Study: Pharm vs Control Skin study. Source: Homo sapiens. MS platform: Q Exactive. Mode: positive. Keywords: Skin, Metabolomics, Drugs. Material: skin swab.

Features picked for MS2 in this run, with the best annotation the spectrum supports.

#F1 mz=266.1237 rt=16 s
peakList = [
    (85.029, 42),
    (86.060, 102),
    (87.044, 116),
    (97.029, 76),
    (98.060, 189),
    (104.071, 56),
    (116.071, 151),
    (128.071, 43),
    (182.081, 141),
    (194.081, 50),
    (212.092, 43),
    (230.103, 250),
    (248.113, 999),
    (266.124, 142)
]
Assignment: Ion C10H20NO7+, likely [M+H]+ of C10H19NO7; structure open. Class: Carboxylic acids and derivatives.
Candidates for C10H19NO7 [M+H]+, with the chance of each: 30% 1-[(3-carboxypropyl)amino]-1-deoxy-fructofuranose, O=C(O)CCCNCC1(O)OC(CO)C(O)C1O; 9% O=C(O)CCCNCC1(O)OCC(O)C(O)C1O; 6% O=C(O)CCCNC1C(O)OC(CO)C(O)C1O; 4% O=C(O)CCCNCC(=O)C(O)C(O)C(O)CO; 3% O=C(O)CCCNCC1OC(O)(CO)C(O)C1O; 48% something else
Peak formulas, by exact mass: 85.029 C4H5O2+; 86.060 C4H8NO+; 87.044 C4H7O2+; 97.029 C5H5O2+; 98.060 C5H8NO+; 104.071 C4H10NO2+; 116.071 C5H10NO2+; 128.071 C6H10NO2+; 182.081 C9H12NO3+; 194.081 C10H12NO3+; 212.092 C10H14NO4+; 230.103 C10H16NO5+; 248.113 C10H18NO6+; 266.124 C10H20NO7+ precursor

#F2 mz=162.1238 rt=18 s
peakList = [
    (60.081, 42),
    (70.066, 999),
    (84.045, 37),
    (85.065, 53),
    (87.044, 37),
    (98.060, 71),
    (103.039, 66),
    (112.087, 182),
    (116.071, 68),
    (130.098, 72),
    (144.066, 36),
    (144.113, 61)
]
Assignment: Ion C6H16N3O2+, likely [M+H]+ of C6H15N3O2; structure open.
Peak formulas, by exact mass: 60.081 C3H10N+; 70.066 C4H8N+; 85.065 C5H9O+; 98.060 C5H8NO+; 112.087 C5H10N3+; 116.071 C5H10NO2+; 130.098 C5H12N3O+; 144.113 C6H14N3O+

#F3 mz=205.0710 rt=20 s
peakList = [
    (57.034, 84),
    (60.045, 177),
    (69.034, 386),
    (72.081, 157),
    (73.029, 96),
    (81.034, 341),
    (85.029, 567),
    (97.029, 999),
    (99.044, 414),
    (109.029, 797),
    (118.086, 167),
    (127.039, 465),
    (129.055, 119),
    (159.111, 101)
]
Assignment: The ion is C8H13O6+.
Peak formulas, by exact mass: 57.034 C3H5O+; 69.034 C4H5O+; 73.029 C3H5O2+; 81.034 C5H5O+; 85.029 C4H5O2+; 97.029 C5H5O2+; 99.044 C5H7O2+; 109.029 C6H5O2+; 127.039 C6H7O3+; 129.055 C6H9O3+

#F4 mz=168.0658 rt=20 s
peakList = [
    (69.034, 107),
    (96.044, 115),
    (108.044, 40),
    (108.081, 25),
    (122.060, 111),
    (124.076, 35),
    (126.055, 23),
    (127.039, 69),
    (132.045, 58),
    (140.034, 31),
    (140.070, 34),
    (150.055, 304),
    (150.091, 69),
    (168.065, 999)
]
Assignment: The ion is C8H10NO3+.
Peak formulas, by exact mass: 69.034 C4H5O+; 96.044 C5H6NO+; 108.044 C6H6NO+; 122.060 C7H8NO+; 124.076 C7H10NO+; 126.055 C6H8NO2+; 127.039 C6H7O3+; 132.045 C8H6NO+; 140.034 C6H6NO3+; 140.070 C7H10NO2+; 150.055 C8H8NO2+; 168.065 C8H10NO3+ precursor

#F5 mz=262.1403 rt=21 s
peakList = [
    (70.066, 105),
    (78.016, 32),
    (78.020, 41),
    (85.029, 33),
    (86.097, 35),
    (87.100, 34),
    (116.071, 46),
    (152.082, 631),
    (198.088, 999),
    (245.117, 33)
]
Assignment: Ion formula probably C10H20N3O5+. Another ion of the same compound would help confirm this.
Peak formulas, by exact mass: 70.066 C4H8N+; 78.020 CH4NO3+; 116.071 C5H10NO2+; 152.082 C7H10N3O+; 198.088 C8H12N3O3+

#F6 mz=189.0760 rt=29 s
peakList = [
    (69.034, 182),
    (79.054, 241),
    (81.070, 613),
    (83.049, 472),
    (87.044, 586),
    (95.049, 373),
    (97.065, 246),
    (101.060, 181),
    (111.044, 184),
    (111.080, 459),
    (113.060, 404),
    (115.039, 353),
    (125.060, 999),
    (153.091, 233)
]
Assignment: Precursor ion composition C8H13O5+; no structure assigned.
Peak formulas, by exact mass: 69.034 C4H5O+; 79.054 C6H7+; 81.070 C6H9+; 83.049 C5H7O+; 87.044 C4H7O2+; 95.049 C6H7O+; 97.065 C6H9O+; 101.060 C5H9O2+; 111.044 C6H7O2+; 111.080 C7H11O+; 113.060 C6H9O2+; 115.039 C5H7O3+; 125.060 C7H9O2+

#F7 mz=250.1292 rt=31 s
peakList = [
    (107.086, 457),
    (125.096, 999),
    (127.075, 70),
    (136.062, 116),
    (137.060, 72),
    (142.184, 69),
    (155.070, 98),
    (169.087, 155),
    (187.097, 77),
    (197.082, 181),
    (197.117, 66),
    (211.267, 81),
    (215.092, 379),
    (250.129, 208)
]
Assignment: Ion C10H20NO6+, likely [M+NH4]+ of C10H16O6; structure open.
Peak formulas, by exact mass: 107.086 C8H11+; 127.075 C7H11O2+; 137.060 C8H9O2+; 155.070 C8H11O3+; 169.087 C9H13O3+; 187.097 C9H15O4+; 197.082 C10H13O4+; 215.092 C10H15O5+; 250.129 C10H20NO6+ precursor

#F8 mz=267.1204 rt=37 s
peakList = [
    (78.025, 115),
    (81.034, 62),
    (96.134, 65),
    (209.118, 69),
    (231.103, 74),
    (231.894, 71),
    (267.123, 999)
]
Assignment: Not annotated.

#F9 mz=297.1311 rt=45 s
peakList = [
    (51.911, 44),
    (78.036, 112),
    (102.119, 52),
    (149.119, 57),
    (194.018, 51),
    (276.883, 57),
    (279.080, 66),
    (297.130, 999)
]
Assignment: No annotation.

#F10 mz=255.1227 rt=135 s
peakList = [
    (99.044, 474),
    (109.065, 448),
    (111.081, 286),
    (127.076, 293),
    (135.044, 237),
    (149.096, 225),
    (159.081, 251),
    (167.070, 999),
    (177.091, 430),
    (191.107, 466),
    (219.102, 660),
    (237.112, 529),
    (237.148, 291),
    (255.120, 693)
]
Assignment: Unknown.

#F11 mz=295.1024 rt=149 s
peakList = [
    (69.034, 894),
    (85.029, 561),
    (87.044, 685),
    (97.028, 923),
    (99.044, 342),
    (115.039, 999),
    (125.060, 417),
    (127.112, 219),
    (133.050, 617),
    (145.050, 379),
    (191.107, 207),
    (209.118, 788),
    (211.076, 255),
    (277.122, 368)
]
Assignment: Formula C11H18O9 ([M+H]+), rings plus double bonds: 3. No structure assigned.
Peak formulas, by exact mass: 69.034 C4H5O+; 85.029 C4H5O2+; 87.044 C4H7O2+; 97.028 C5H5O2+; 99.044 C5H7O2+; 115.039 C5H7O3+; 125.060 C7H9O2+; 127.112 C8H15O+; 133.050 C5H9O4+; 145.050 C6H9O4+

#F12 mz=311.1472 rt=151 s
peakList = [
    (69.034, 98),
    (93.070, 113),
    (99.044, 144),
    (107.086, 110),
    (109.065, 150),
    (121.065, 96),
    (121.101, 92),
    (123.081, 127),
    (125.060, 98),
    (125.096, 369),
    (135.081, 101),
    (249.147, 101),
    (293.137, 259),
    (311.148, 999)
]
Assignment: Ion C14H24NaO6+, likely [M+Na]+ of C14H24O6; structure open.
Peak formulas, by exact mass: 69.034 C4H5O+; 93.070 C7H9+; 99.044 C5H7O2+; 107.086 C8H11+; 109.065 C7H9O+; 121.065 C8H9O+; 121.101 C9H13+; 125.060 C7H9O2+; 249.147 C13H22NaO3+; 293.137 C14H22NaO5+; 311.148 C14H24NaO6+ precursor

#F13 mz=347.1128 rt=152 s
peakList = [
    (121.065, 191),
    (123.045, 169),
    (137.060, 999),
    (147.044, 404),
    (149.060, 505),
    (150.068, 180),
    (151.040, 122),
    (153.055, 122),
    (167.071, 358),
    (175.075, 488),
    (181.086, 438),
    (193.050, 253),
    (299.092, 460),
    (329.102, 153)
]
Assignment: The ion is C18H19O7+.
Candidates for C18H20O8 [M+H-H2O]+, with the chance of each: 10% guaiacylglycerol-beta-vanillic acid ether, COc1cc(C(O)C(CO)Oc2ccc(C(=O)O)cc2OC)ccc1O; 90% something else
Peak formulas, by exact mass: 121.065 C8H9O+; 123.045 C7H7O2+; 137.060 C8H9O2+; 147.044 C9H7O2+; 149.060 C9H9O2+; 150.068 C9H10O2+•; 151.040 C8H7O3+; 153.055 C8H9O3+; 167.071 C9H11O3+; 175.075 C11H11O2+; 181.086 C10H13O3+; 193.050 C10H9O4+; 299.092 C17H15O5+; 329.102 C18H17O6+

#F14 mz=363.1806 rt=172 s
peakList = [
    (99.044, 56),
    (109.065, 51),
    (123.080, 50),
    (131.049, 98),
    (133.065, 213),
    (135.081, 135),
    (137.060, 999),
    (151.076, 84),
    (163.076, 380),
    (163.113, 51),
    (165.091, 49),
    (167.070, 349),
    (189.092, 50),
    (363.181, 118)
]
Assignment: The ion is C20H27O6+.
Peak formulas, by exact mass: 99.044 C5H7O2+; 109.065 C7H9O+; 131.049 C9H7O+; 133.065 C9H9O+; 137.060 C8H9O2+; 151.076 C9H11O2+; 163.076 C10H11O2+; 163.113 C11H15O+; 165.091 C10H13O2+; 167.070 C9H11O3+; 189.092 C12H13O2+; 363.181 C20H27O6+ precursor

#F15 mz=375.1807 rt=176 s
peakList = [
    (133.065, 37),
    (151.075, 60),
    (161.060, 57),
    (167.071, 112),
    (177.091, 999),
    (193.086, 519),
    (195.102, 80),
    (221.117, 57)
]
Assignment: The ion is C21H27O6+.
Peak formulas, by exact mass: 151.075 C9H11O2+; 161.060 C10H9O2+; 167.071 C9H11O3+; 177.091 C11H13O2+; 193.086 C11H13O3+; 195.102 C11H15O3+; 221.117 C13H17O3+

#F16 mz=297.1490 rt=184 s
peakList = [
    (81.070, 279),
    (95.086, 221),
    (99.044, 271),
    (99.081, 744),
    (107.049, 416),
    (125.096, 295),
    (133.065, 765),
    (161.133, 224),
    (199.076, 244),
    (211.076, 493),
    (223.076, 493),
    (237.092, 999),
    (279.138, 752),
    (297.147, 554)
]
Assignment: Unassigned.

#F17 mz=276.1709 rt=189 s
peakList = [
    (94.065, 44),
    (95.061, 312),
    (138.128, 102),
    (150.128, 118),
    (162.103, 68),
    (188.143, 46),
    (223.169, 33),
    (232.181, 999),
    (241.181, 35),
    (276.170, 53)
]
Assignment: The ion is C15H22N3O2+.
Candidates for C15H21N3O2 [M+H]+, with the chance of each: 12% CCCCCc1cccn1C(Cc1cnc[nH]1)C(=O)O (in silico); 88% something else
Peak formulas, by exact mass: 94.065 C6H8N+; 95.061 C5H7N2+; 138.128 C9H16N+; 150.128 C10H16N+; 162.103 C9H12N3+; 188.143 C13H18N+; 232.181 C14H22N3+; 276.170 C15H22N3O2+ precursor

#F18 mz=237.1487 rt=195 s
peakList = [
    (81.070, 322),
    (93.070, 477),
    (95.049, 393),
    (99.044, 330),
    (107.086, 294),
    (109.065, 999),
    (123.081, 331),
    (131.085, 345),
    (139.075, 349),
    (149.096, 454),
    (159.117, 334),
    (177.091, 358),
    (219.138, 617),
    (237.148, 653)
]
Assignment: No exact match. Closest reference: Dihydroartemisinin, CC1CCC2C(C)C(O)OC3OC4(C)CCC1C32OO4 ([M+H-2H2O]+ 249.1485), shifted by -12.0000 (-C). Ion formula C14H21O3+. Treat the relationship as a lead only.
Peak formulas, by exact mass: 81.070 C6H9+; 93.070 C7H9+; 95.049 C6H7O+; 107.086 C8H11+; 109.065 C7H9O+; 131.085 C10H11+; 139.075 C8H11O2+; 149.096 C10H13O+; 159.117 C12H15+; 219.138 C14H19O2+; 237.148 C14H21O3+ precursor

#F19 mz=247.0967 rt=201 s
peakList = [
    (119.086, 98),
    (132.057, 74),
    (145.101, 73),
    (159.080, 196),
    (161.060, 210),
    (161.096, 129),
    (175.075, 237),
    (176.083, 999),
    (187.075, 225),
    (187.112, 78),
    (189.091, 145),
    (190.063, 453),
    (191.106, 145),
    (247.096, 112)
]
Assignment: The ion is C14H15O4+.
Peak formulas, by exact mass: 119.086 C9H11+; 145.101 C11H13+; 159.080 C11H11O+; 161.060 C10H9O2+; 161.096 C11H13O+; 175.075 C11H11O2+; 176.083 C11H12O2+•; 187.075 C12H11O2+; 189.091 C12H13O2+; 190.063 C11H10O3+•; 191.106 C12H15O2+; 247.096 C14H15O4+ precursor

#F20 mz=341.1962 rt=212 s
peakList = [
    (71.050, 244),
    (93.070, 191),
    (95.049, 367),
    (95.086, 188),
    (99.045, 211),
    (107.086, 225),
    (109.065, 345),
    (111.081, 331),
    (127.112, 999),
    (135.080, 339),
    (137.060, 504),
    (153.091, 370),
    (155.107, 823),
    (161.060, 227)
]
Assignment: The ion is C18H29O6+.
Peak formulas, by exact mass: 71.050 C4H7O+; 93.070 C7H9+; 95.049 C6H7O+; 95.086 C7H11+; 99.045 C5H7O2+; 107.086 C8H11+; 109.065 C7H9O+; 111.081 C7H11O+; 127.112 C8H15O+; 137.060 C8H9O2+; 153.091 C9H13O2+; 155.107 C9H15O2+; 161.060 C10H9O2+

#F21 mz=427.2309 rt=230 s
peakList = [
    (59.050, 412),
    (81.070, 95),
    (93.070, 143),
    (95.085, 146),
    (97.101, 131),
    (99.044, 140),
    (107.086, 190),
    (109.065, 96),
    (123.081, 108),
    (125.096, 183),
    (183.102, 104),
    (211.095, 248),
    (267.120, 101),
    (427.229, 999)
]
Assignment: Ion C20H36NaO8+, likely [M+Na]+ of C20H36O8; structure open.
Peak formulas, by exact mass: 59.050 C3H7O+; 81.070 C6H9+; 93.070 C7H9+; 95.085 C7H11+; 97.101 C7H13+; 99.044 C5H7O2+; 107.086 C8H11+; 109.065 C7H9O+; 183.102 C10H15O3+; 211.095 C9H16NaO4+; 267.120 C12H20NaO5+; 427.229 C20H36NaO8+ precursor

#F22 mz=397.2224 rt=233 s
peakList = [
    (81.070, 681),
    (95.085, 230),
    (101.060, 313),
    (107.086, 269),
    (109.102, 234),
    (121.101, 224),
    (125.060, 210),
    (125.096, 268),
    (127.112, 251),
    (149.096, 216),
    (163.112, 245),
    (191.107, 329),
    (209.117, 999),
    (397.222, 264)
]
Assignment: The ion is C21H33O7+. Another ion of the same compound would help confirm this.
Peak formulas, by exact mass: 81.070 C6H9+; 95.085 C7H11+; 101.060 C5H9O2+; 107.086 C8H11+; 109.102 C8H13+; 121.101 C9H13+; 125.060 C7H9O2+; 127.112 C8H15O+; 149.096 C10H13O+; 163.112 C11H15O+; 191.107 C12H15O2+; 209.117 C12H17O3+; 397.222 C21H33O7+ precursor

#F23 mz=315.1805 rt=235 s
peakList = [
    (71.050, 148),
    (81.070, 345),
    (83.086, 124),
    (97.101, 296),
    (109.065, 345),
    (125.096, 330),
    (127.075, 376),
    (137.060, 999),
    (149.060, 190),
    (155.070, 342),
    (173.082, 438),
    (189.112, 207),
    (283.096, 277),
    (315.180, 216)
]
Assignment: The ion is C16H27O6+.
Peak formulas, by exact mass: 71.050 C4H7O+; 81.070 C6H9+; 83.086 C6H11+; 97.101 C7H13+; 109.065 C7H9O+; 127.075 C7H11O2+; 137.060 C8H9O2+; 149.060 C9H9O2+; 155.070 C8H11O3+; 173.082 C8H13O4+; 189.112 C9H17O4+; 315.180 C16H27O6+ precursor

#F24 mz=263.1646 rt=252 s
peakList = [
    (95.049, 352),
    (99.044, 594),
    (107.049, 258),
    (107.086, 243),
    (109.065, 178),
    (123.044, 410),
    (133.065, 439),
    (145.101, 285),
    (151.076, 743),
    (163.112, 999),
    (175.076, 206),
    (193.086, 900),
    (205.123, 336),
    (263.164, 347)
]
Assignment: The ion is C16H23O3+.
Peak formulas, by exact mass: 95.049 C6H7O+; 99.044 C5H7O2+; 107.049 C7H7O+; 107.086 C8H11+; 109.065 C7H9O+; 123.044 C7H7O2+; 133.065 C9H9O+; 145.101 C11H13+; 151.076 C9H11O2+; 163.112 C11H15O+; 175.076 C11H11O2+; 193.086 C11H13O3+; 205.123 C13H17O2+; 263.164 C16H23O3+ precursor

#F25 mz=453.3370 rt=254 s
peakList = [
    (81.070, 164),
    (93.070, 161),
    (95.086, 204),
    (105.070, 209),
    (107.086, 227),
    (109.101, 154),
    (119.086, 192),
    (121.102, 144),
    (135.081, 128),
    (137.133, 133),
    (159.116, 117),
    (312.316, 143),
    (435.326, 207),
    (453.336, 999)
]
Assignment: The ion is C30H45O3+.
Peak formulas, by exact mass: 81.070 C6H9+; 93.070 C7H9+; 95.086 C7H11+; 105.070 C8H9+; 107.086 C8H11+; 109.101 C8H13+; 119.086 C9H11+; 121.102 C9H13+; 137.133 C10H17+; 159.116 C12H15+; 435.326 C30H43O2+; 453.336 C30H45O3+ precursor

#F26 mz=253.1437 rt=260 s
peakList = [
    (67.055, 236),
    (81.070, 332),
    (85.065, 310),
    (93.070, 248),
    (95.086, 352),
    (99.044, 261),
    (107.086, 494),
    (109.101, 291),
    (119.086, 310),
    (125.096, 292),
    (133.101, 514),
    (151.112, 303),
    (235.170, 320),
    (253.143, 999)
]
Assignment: The ion is C14H21O4+.
Peak formulas, by exact mass: 67.055 C5H7+; 81.070 C6H9+; 85.065 C5H9O+; 93.070 C7H9+; 95.086 C7H11+; 99.044 C5H7O2+; 107.086 C8H11+; 109.101 C8H13+; 119.086 C9H11+; 133.101 C10H13+; 151.112 C10H15O+; 253.143 C14H21O4+ precursor

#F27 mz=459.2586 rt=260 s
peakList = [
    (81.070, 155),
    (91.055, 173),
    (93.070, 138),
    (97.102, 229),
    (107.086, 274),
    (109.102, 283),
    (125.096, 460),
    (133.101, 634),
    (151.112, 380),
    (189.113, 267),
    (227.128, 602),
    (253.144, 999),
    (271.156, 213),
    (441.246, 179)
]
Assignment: The ion is C23H39O9+.
Peak formulas, by exact mass: 81.070 C6H9+; 91.055 C7H7+; 93.070 C7H9+; 97.102 C7H13+; 107.086 C8H11+; 109.102 C8H13+; 133.101 C10H13+; 151.112 C10H15O+; 189.113 C9H17O4+; 227.128 C12H19O4+; 253.144 C14H21O4+

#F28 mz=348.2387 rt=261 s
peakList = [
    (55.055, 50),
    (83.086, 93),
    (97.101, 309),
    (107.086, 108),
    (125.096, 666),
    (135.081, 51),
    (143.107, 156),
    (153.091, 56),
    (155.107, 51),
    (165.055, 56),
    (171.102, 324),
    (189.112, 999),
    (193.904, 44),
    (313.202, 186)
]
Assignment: Ion C17H34NO6+, likely [M+NH4]+ of C17H30O6; structure open. Class: Fatty Acyls.
Peak formulas, by exact mass: 55.055 C4H7+; 83.086 C6H11+; 97.101 C7H13+; 107.086 C8H11+; 143.107 C8H15O2+; 153.091 C9H13O2+; 155.107 C9H15O2+; 165.055 C9H9O3+; 171.102 C9H15O3+; 189.112 C9H17O4+; 313.202 C17H29O5+

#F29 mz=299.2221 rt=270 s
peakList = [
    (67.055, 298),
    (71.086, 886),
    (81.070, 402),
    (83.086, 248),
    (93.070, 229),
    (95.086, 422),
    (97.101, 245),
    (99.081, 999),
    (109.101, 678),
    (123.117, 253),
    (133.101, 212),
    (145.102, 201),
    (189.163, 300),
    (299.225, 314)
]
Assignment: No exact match. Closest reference: MG 12:0 ([M+H-H2O]+ 257.2111), shifted by +42.0106 (+C2H2O). That gives C17H31O4+. Treat the relationship as a lead only.
Peak formulas, by exact mass: 67.055 C5H7+; 71.086 C5H11+; 81.070 C6H9+; 83.086 C6H11+; 93.070 C7H9+; 95.086 C7H11+; 97.101 C7H13+; 99.081 C6H11O+; 109.101 C8H13+; 123.117 C9H15+; 133.101 C10H13+; 145.102 C11H13+; 299.225 C17H31O4+ precursor

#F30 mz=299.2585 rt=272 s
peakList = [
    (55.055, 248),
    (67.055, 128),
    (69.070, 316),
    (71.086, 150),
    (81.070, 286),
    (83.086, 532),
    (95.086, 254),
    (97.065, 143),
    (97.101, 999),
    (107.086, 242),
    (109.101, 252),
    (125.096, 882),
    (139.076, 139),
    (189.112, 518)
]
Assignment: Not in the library, but it fragments like FA 18:2;O offset by +2.0157 = +H2. That gives C18H34O3 ([M+H]+). The link is tentative.
Peak formulas, by exact mass: 55.055 C4H7+; 67.055 C5H7+; 69.070 C5H9+; 71.086 C5H11+; 81.070 C6H9+; 83.086 C6H11+; 95.086 C7H11+; 97.065 C6H9O+; 97.101 C7H13+; 107.086 C8H11+; 109.101 C8H13+

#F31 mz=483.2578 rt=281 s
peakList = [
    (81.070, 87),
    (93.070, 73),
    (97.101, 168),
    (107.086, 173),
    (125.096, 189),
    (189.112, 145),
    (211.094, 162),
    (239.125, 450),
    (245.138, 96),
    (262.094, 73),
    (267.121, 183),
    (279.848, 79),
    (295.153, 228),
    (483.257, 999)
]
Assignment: Ion C23H40NaO9+, likely [M+Na]+ of C23H40O9; structure open. Class: Glycerolipids.
Candidates for C23H40O9 [M+Na]+, with the chance of each: 7% CCOC(=O)CCCCCCCC(=O)OCC(CO)OC(=O)CCCCCCCC(=O)O (in silico); 3% CCOC(=O)CCCCCCCC(=O)OCC(O)COC(=O)CCCCCCCC(=O)O (in silico); 90% something else
Peak formulas, by exact mass: 81.070 C6H9+; 93.070 C7H9+; 97.101 C7H13+; 107.086 C8H11+; 189.112 C9H17O4+; 211.094 C9H16NaO4+; 239.125 C11H20NaO4+; 245.138 C12H21O5+; 267.121 C12H20NaO5+; 295.153 C14H24NaO5+; 483.257 C23H40NaO9+ precursor

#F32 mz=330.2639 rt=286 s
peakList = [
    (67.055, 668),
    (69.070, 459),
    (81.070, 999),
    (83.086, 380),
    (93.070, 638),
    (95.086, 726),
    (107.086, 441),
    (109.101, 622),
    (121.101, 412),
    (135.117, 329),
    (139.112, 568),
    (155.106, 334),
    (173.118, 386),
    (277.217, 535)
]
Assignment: Ion C18H36NO4+, likely [M+NH4]+ of C18H32O4; structure open.
Peak formulas, by exact mass: 67.055 C5H7+; 69.070 C5H9+; 81.070 C6H9+; 83.086 C6H11+; 93.070 C7H9+; 95.086 C7H11+; 107.086 C8H11+; 109.101 C8H13+; 121.101 C9H13+; 135.117 C10H15+; 139.112 C9H15O+; 155.106 C9H15O2+; 173.118 C9H17O3+; 277.217 C18H29O2+

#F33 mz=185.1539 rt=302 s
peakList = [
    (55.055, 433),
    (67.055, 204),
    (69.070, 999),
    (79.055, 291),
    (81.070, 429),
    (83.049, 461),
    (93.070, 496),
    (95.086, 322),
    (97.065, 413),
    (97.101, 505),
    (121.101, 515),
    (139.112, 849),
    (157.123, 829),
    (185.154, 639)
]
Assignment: The ion is C11H21O2+.
Peak formulas, by exact mass: 55.055 C4H7+; 67.055 C5H7+; 69.070 C5H9+; 79.055 C6H7+; 81.070 C6H9+; 83.049 C5H7O+; 93.070 C7H9+; 95.086 C7H11+; 97.065 C6H9O+; 97.101 C7H13+; 121.101 C9H13+; 139.112 C9H15O+; 157.123 C9H17O2+; 185.154 C11H21O2+ precursor

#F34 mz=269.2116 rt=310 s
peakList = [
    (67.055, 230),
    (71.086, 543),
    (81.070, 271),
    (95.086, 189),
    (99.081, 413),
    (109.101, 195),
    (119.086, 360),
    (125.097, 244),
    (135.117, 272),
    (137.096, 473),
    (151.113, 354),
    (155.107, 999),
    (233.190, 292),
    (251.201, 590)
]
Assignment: The ion is C16H29O3+.
Peak formulas, by exact mass: 67.055 C5H7+; 71.086 C5H11+; 81.070 C6H9+; 95.086 C7H11+; 99.081 C6H11O+; 109.101 C8H13+; 119.086 C9H11+; 135.117 C10H15+; 137.096 C9H13O+; 151.113 C10H15O+; 155.107 C9H15O2+; 233.190 C16H25O+; 251.201 C16H27O2+

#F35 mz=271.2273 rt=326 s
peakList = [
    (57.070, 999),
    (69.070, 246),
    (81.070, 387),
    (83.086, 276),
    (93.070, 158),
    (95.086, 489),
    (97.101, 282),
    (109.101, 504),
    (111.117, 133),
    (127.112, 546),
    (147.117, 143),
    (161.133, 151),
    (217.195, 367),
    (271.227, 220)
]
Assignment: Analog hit: 9,10-Dihydroxystearic acid | CCCCCCCCC(O)C(O)CCCCCCCC(=O)O | [M+H-H2O]+ | delta -28.0313 | -C2H4. Ion formula C16H31O3+. Treat the relationship as a lead only.
Peak formulas, by exact mass: 57.070 C4H9+; 69.070 C5H9+; 81.070 C6H9+; 83.086 C6H11+; 95.086 C7H11+; 97.101 C7H13+; 109.101 C8H13+; 111.117 C8H15+; 127.112 C8H15O+; 147.117 C11H15+; 217.195 C16H25+; 271.227 C16H31O3+ precursor

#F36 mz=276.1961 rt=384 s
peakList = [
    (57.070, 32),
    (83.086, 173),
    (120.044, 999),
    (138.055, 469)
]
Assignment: The ion is C17H26NO2+. Class: Prenol lipids.
Peak formulas, by exact mass: 83.086 C6H11+; 120.044 C7H6NO+; 138.055 C7H8NO2+
